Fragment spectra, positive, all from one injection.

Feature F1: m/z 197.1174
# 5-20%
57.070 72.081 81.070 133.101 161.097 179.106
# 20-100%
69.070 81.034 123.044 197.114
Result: The ion is C11H17O3+. Confidence 1.00. Elutes at 3.8 min.
Fragment ions: 57.070: C4H9+ | 69.070: C5H9+ | 81.034: C5H5O+ | 81.070: C6H9+ | 123.044: C7H7O2+ loss of C4H10O | 133.101: C10H13+ loss of CH2O2 + H2O | 161.097: C11H13O+ loss of 2 H2O | 179.106: C11H15O2+ loss of H2O

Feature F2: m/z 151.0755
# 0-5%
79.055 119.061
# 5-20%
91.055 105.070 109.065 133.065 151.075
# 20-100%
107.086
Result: Likely formula C9H10O2 ([M+H]+, ion C9H11O2+). Class: Benzene and substituted derivatives. Confidence 0.99. Elutes at 3.8 min.
Possible structures for C9H10O2 [M+H]+ (probability): 3,4-Dimethylbenzoic acid, Cc1ccc(C(=O)O)cc1C, p=0.23 | Hydrocinnamic acid, O=C(O)CCc1ccccc1, p=0.09 | 3,5-dimethylbenzoic acid, Cc1cc(C)cc(C(=O)O)c1, p=0.08 | 2,3-dimethylbenzoic acid, Cc1cccc(C(=O)O)c1C, p=0.07 | 2,4-dimethylbenzoic acid, Cc1ccc(C(=O)O)c(C)c1, p=0.05 | none of these, p=0.48
Fragment ions: 79.055: C6H7+ loss of C3H4O2 | 91.055: C7H7+ loss of C2H4O2 | 105.070: C8H9+ loss of CH2O2 | 107.086: C8H11+ loss of CO2 | 109.065: C7H9O+ loss of C2H2O | 133.065: C9H9O+ loss of H2O | 151.075: C9H11O2+ (precursor)

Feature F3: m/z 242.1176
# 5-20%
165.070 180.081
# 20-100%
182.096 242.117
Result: The ion is C15H16NO2+. Confidence 1.00. Elutes at 3.8 min.
Fragment ions: 165.070: C13H9+ loss of C2H7NO2 | 180.081: C13H10N+ loss of C2H6O2 | 182.096: C13H12N+ loss of C2H4O2 | 242.117: C15H16NO2+ (precursor)

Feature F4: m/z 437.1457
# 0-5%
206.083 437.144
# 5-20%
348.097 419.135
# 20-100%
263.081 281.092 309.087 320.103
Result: Likely formula C22H20N4O6 ([M+H]+, ion C22H21N4O6+). Confidence 0.94. Elutes at 3.8 min.
Fragment ions: 263.081: C16H11N2O2+ | 281.092: C16H13N2O3+ | 309.087: C17H13N2O4+ | 320.103: C18H14N3O3+ | 419.135: C22H19N4O5+ loss of H2O | 437.144: C22H21N4O6+ (precursor)

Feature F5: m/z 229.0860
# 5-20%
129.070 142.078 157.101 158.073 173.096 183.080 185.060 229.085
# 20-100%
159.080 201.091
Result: The ion is C14H13O3+. Confidence 1.00. Elutes at 3.8 min.
Fragment ions: 129.070: C10H9+ | 157.101: C12H13+ loss of C2O3 | 159.080: C11H11O+ loss of C3H2O2 | 173.096: C12H13O+ loss of C2O2 | 183.080: C13H11O+ loss of CH2O2 | 185.060: C12H9O2+ loss of C2H4O | 201.091: C13H13O2+ loss of CO | 229.085: C14H13O3+ (precursor)

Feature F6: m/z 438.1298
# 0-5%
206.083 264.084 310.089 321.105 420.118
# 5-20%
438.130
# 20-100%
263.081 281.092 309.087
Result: Likely formula C22H19N3O7 ([M+H]+, ion C22H20N3O7+). Class: Carboxylic acids and derivatives. Confidence 0.95. Elutes at 3.8 min.
Possible structures for C22H19N3O7 [M+H]+ (probability): O=C(O)CCC(NC(=O)c1cc2c([nH]c3ccccc32)c(-c2ccc(CO)o2)n1)C(=O)O (in silico), p=0.21 | none of these, p=0.79
Fragment ions: 263.081: C16H11N2O2+ | 281.092: C16H13N2O3+ | 309.087: C17H13N2O4+ | 438.130: C22H20N3O7+ (precursor)

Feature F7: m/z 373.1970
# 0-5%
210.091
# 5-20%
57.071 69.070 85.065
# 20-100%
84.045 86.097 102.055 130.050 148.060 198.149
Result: Likely formula C17H28N2O7 ([M+H]+, ion C17H29N2O7+). Class: Carboxylic acids and derivatives. Confidence 0.98. Elutes at 3.8 min.
Fragment ions: 57.071: C4H9+ | 69.070: C5H9+ | 84.045: C4H6NO+ | 85.065: C5H9O+ | 86.097: C5H12N+ | 102.055: C4H8NO2+ | 130.050: C5H8NO3+ | 148.060: C5H10NO4+ | 198.149: C11H20NO2+ | 210.091: C14H12NO+

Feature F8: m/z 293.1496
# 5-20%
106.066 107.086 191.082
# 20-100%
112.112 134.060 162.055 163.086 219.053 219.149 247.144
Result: Likely formula C15H20N2O4 ([M+H]+, ion C15H21N2O4+). Class: Carboxylic acids and derivatives. Confidence 0.89. Elutes at 3.8 min.
Fragment ions: 106.066: C7H8N+ | 107.086: C8H11+ | 112.112: C7H14N+ | 134.060: C8H8NO+ | 162.055: C9H8NO2+ | 163.086: C9H11N2O+ | 191.082: C10H11N2O2+ | 219.053: C11H9NO4+• | 219.149: C13H19N2O+ loss of C2H2O3 | 247.144: C14H19N2O2+ loss of CH2O2

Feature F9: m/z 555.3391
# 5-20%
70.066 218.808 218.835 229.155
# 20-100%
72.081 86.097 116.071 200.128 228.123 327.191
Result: Likely formula C27H46N4O8 ([M+H]+, ion C27H47N4O8+). Class: Carboxylic acids and derivatives. Confidence 0.98. Elutes at 3.8 min.
Fragment ions: 70.066: C4H8N+ | 72.081: C4H10N+ | 86.097: C5H12N+ | 116.071: C5H10NO2+ | 200.128: C10H18NO3+ | 228.123: C11H18NO4+ | 229.155: C11H21N2O3+ | 327.191: C16H27N2O5+

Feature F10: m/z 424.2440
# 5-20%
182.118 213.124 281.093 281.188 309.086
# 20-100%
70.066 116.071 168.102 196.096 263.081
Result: Likely formula C21H33N3O6 ([M+H]+, ion C21H34N3O6+). Confidence 0.94. Elutes at 3.8 min.
Fragment ions: 70.066: C4H8N+ | 116.071: C5H10NO2+ | 168.102: C9H14NO2+ | 182.118: C10H16NO2+ | 213.124: C10H17N2O3+ | 281.188: C15H25N2O3+

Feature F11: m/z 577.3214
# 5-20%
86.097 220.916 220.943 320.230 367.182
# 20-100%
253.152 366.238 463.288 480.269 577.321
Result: Likely formula C27H46N4O8 ([M+Na]+, ion C27H46N4NaO8+). Class: Carboxylic acids and derivatives. Another ion of the same compound would help confirm this. Confidence 0.92. Elutes at 3.8 min.
Fragment ions: 86.097: C5H12N+ | 253.152: C8H21N4O5+ | 366.238: C17H33N3NaO4+ | 367.182: C11H28N4NaO8+ | 480.269: C22H39N3NaO7+ loss of C5H7NO | 577.321: C27H46N4NaO8+ (precursor)

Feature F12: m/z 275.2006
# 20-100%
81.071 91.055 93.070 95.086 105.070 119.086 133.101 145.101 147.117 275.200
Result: The ion is C18H27O2+. Class: Fatty Acyls. Confidence 1.00. Elutes at 3.8 min.
Fragment ions: 81.071: C6H9+ | 91.055: C7H7+ | 93.070: C7H9+ | 95.086: C7H11+ | 105.070: C8H9+ | 119.086: C9H11+ | 133.101: C10H13+ | 145.101: C11H13+ | 147.117: C11H15+ | 275.200: C18H27O2+ (precursor)

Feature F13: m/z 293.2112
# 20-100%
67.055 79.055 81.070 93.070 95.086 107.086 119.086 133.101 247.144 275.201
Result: The ion is C18H29O3+. Class: Fatty Acyls. Confidence 1.00. Elutes at 3.9 min.
Fragment ions: 67.055: C5H7+ | 79.055: C6H7+ | 81.070: C6H9+ | 93.070: C7H9+ | 95.086: C7H11+ | 107.086: C8H11+ | 119.086: C9H11+ | 133.101: C10H13+ | 275.201: C18H27O2+ loss of H2O

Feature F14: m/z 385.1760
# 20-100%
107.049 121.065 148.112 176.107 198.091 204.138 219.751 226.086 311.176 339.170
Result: Likely formula C21H24N2O5 ([M+H]+, ion C21H25N2O5+). Confidence 0.95. Elutes at 3.9 min.
Fragment ions: 107.049: C7H7O+ | 121.065: C8H9O+ | 148.112: C10H14N+ | 176.107: C11H14NO+ | 198.091: C13H12NO+ | 204.138: C13H18NO+ | 226.086: C14H12NO2+ | 311.176: C19H23N2O2+ loss of C2H2O3 | 339.170: C20H23N2O3+ loss of CH2O2

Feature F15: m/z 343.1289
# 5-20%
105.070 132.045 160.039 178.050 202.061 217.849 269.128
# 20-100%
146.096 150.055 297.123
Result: Likely formula C18H18N2O5 ([M+H]+, ion C18H19N2O5+). Class: Carboxylic acids and derivatives. Confidence 0.95. Elutes at 3.9 min.
Fragment ions: 105.070: C8H9+ | 132.045: C8H6NO+ | 146.096: C10H12N+ | 150.055: C8H8NO2+ | 160.039: C9H6NO2+ | 178.050: C9H8NO3+ | 297.123: C17H17N2O3+ loss of CH2O2

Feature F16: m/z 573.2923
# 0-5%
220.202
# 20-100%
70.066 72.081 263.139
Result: The ion is C29H41N4O8+. Class: Carboxylic acids and derivatives. Another ion of the same compound would help confirm this. Confidence 0.97. Elutes at 3.9 min.
Fragment ions: 70.066: C4H8N+ | 72.081: C4H10N+ | 263.139: C14H19N2O3+

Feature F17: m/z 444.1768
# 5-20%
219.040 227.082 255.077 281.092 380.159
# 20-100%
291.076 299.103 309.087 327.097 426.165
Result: Likely formula C22H25N3O7 ([M+H]+, ion C22H26N3O7+). Class: Harmala alkaloids. Confidence 0.97. Elutes at 3.9 min.
Fragment ions: 219.040: C10H7N2O4+ | 227.082: C13H11N2O2+ | 255.077: C14H11N2O3+ | 281.092: C16H13N2O3+ | 299.103: C16H15N2O4+ | 309.087: C17H13N2O4+ | 327.097: C17H15N2O5+ | 380.159: C18H24N2O7+•

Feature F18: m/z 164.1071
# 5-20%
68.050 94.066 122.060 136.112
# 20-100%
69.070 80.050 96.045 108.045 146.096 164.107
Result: The ion is C10H14NO+. May be an in-source fragment. Confidence 1.00. Elutes at 3.9 min.
Fragment ions: 68.050: C4H6N+ loss of C6H8O | 69.070: C5H9+ loss of C5H5NO | 80.050: C5H6N+ loss of C5H8O | 94.066: C6H8N+ loss of C4H6O | 96.045: C5H6NO+ loss of C5H8 | 108.045: C6H6NO+ loss of C4H8 | 122.060: C7H8NO+ loss of C3H6 | 136.112: C9H14N+ loss of CO | 146.096: C10H12N+ loss of H2O | 164.107: C10H14NO+ (precursor)

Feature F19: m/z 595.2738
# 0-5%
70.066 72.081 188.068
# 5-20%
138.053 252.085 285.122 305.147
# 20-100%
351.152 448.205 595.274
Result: Likely formula C29H40N4O8 ([M+Na]+, ion C29H40N4NaO8+). Class: Carboxylic acids and derivatives. Confidence 0.99. Elutes at 3.9 min.
Fragment ions: 138.053: C5H9NNaO2+ | 188.068: C9H11NNaO2+ | 252.085: C10H15NNaO5+ | 285.122: C14H18N2NaO3+ | 305.147: C11H21N4O6+ | 351.152: C12H23N4O8+ | 448.205: C20H31N3NaO7+ | 595.274: C29H40N4NaO8+ (precursor)

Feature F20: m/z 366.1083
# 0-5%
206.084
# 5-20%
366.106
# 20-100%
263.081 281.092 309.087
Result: Likely formula C19H15N3O5 ([M+H]+, ion C19H16N3O5+). Confidence 0.98. Elutes at 3.9 min.
Possible structures for C19H15N3O5 [M+H]+ (probability): O=C(O)CNC(=O)c1cc2c([nH]c3ccccc32)c(-c2ccc(CO)o2)n1 (in silico), p=0.18 | none of these, p=0.82
Fragment ions: 263.081: C16H11N2O2+ | 281.092: C16H13N2O3+ loss of C3H3NO2 | 309.087: C17H13N2O4+ loss of C2H3NO | 366.106: C19H16N3O5+ (precursor)

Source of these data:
The study covers: Botrytis cinerea, Bacillus subtilis
Mass spectrometer: Q Exactive HF
Preparation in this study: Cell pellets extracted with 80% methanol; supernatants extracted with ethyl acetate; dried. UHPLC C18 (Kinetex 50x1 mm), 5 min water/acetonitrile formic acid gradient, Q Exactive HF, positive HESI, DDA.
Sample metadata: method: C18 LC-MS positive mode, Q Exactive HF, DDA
Project: Botrytis-Bacillus - Interaction
Repository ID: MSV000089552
